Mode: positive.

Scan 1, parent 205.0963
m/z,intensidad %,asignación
91.054,4.9,C7H7+ (C4H6N2O2 lost)
115.055,20.8,C9H7+ (C2H6N2O2 lost)
117.057,32.7,
118.065,87.9,C8H8N+ (C3H5NO2 lost)
119.069,10.7,
130.065,12.5,C9H8N+ indolylmethyl (quinolinium)
131.070,6.5,
132.082,15.5,C9H10N+ (C2H3NO2 lost)
133.084,9.2,
140.054,5.2,
142.066,23.6,C10H8N+ (CH5NO2 lost)
143.072,51.4,
144.079,60.7,C10H10N+ (CH3NO2 lost)
145.086,8.4,
146.060,100.0,C9H8NO+ (C2H5NO lost)
147.063,10.0,
159.091,19.6,C10H11N2+ tryptophan immonium
170.059,14.2,C11H8NO+ (H2O + NH3 lost)
188.070,26.1,C11H10NO2+ (NH3 lost)
ID: C11H12N2O2, seen as [M+H]+. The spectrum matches Tryptophan, NC(Cc1c[nH]c2ccccc12)C(=O)O (MSI level 2). (Indoles and derivatives). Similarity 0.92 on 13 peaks. Retention time: 2.6 min.

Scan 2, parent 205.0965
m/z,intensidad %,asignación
91.055,6.3,C7H7+ (C4H6N2O2 lost)
115.054,29.0,C9H7+ (C2H6N2O2 lost)
117.059,10.2,
118.065,100.0,C8H8N+ (C3H5NO2 lost)
119.066,8.0,
128.050,5.6,
130.066,17.8,C9H8N+ indolylmethyl (quinolinium)
131.068,5.5,
132.081,23.0,C9H10N+ (C2H3NO2 lost)
142.064,20.4,C10H8N+ (CH5NO2 lost)
143.073,56.5,
144.080,41.1,C10H10N+ (CH3NO2 lost)
145.083,6.6,
146.060,85.7,C9H8NO+ (C2H5NO lost)
147.062,18.2,
159.091,14.0,C10H11N2+ tryptophan immonium
170.059,13.8,C11H8NO+ (H2O + NH3 lost)
188.070,12.2,C11H10NO2+ (NH3 lost)
189.073,3.9,
ID: Tryptophan, C11H12N2O2, [M+H]+, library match (level 2). SMILES c1ccc2[nH]cc(CC(N)C(=O)O)c2c1 Stereochemistry is not determined. Class: Indoles and derivatives. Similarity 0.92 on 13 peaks. Retention time: 2.6 min.

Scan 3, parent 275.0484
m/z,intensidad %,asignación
182.085,3.5,
193.076,6.7,C13H9N2+ (H2O3S lost)
194.084,25.0,
195.089,19.6,
209.068,2.8,
210.078,3.6,
211.084,5.9,C13H11N2O+ (O2S lost)
212.094,2.8,
226.074,25.8,
227.076,5.4,
275.048,100.0,C13H11N2O3S+ (precursor)
ID: C13H10N2O3S, seen as [M+H]+. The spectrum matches Ensulizole, c1cc(S(=O)(=O)O)cc2nc(-c3ccccc3)[nH]c12 (MSI level 2). Belongs to Organoheterocyclic compounds > Benzimidazoles. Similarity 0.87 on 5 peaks. Retention time: 3.1 min.

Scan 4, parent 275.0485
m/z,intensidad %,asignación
108.046,2.8,C6H6NO+ (C7H5NO2S lost)
166.067,2.0,
182.082,1.9,
193.075,7.0,C13H9N2+ (H2O3S lost)
194.083,49.3,
195.090,13.3,C13H11N2+ (SO3 lost)
196.093,3.9,
209.072,2.7,
210.077,4.4,
211.086,8.9,C13H11N2O+ (O2S lost)
226.074,36.7,
227.076,4.8,
275.048,100.0,C13H11N2O3S+ (precursor)
ID: Putatively Ensulizole (C13H10N2O3S, [M+H]+): O=S(=O)(O)c1ccc2[nH]c(-c3ccccc3)nc2c1. (Benzimidazoles). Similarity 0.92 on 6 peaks. Retention time: 3.1 min.

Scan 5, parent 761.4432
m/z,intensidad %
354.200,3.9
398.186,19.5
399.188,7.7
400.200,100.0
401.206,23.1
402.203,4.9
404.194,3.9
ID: No annotation. Retention time: 4.6 min.

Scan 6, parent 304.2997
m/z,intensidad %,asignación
91.055,28.5,C7H7+
92.059,3.7,
212.237,100.0,C14H30N+ (C7H8 lost)
213.241,11.9,
304.300,91.2,C21H38N+ (precursor)
ID: [M]+ of C21H38N: Benzododecinium, CCCCCCCCCCCC[N+](C)(C)Cc1ccccc1, or an isomer much like it. Class: Benzene and substituted derivatives. Retention time: 7.6 min.
Candidates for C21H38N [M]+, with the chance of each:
- Benzododecinium, CCCCCCCCCCCC[N+](C)(C)Cc1ccccc1, p=0.97
- not listed, p=0.03

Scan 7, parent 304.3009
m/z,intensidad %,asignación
91.054,22.6,C7H7+
212.237,100.0,C14H30N+ (C7H8 lost)
213.240,13.0,
304.300,80.9,C21H38N+ (precursor)
ID: [M]+ of C21H38N: Benzododecinium, CCCCCCCCCCCC[N+](C)(C)Cc1ccccc1, or an isomer much like it. Class: Benzene and substituted derivatives. Retention time: 7.7 min.
Candidates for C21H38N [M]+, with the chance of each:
- Benzododecinium, CCCCCCCCCCCC[N+](C)(C)Cc1ccccc1, p=0.97
- not listed, p=0.03

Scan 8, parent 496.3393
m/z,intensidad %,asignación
104.107,15.5,C5H14NO+
105.110,5.0,
125.000,10.3,C2H6O4P+
143.033,4.0,
162.988,3.2,
184.073,100.0,C5H15NO4P+
185.076,5.6,
258.113,5.1,
313.273,5.2,C19H37O3+ (C5H14NO4P lost)
333.174,3.3,
478.332,9.7,C24H49NO6P+ (H2O lost)
496.338,10.9,C24H51NO7P+ (precursor)
ID: Fragments are those of a lysophosphatidylcholine. Mass fits LPC 16:0, C24H50NO7P, as [M+H]+. The spectrum gives chain length, not branching or attachment site. Retention time: 7.8 min.

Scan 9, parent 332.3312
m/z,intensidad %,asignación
91.055,19.2,C7H7+
92.057,2.9,
240.268,90.9,C16H34N+ (C7H8 lost)
241.272,14.9,
332.330,100.0,C23H42N+ (precursor)
ID: [M]+ of C23H42N: Benzyl-dimethyl-tetradecylammonium, CCCCCCCCCCCCCC[N+](C)(C)Cc1ccccc1, or an isomer much like it. Class: Benzene and substituted derivatives. Retention time: 8.4 min.
Candidates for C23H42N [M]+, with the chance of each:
- Benzyl-dimethyl-tetradecylammonium, CCCCCCCCCCCCCC[N+](C)(C)Cc1ccccc1, p=0.97
- not listed, p=0.03

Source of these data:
Organism listed for the study: Homo sapiens
MS platform: maXis
Material: child mattress dust
Health: no asthma
Study: Mattress Dust
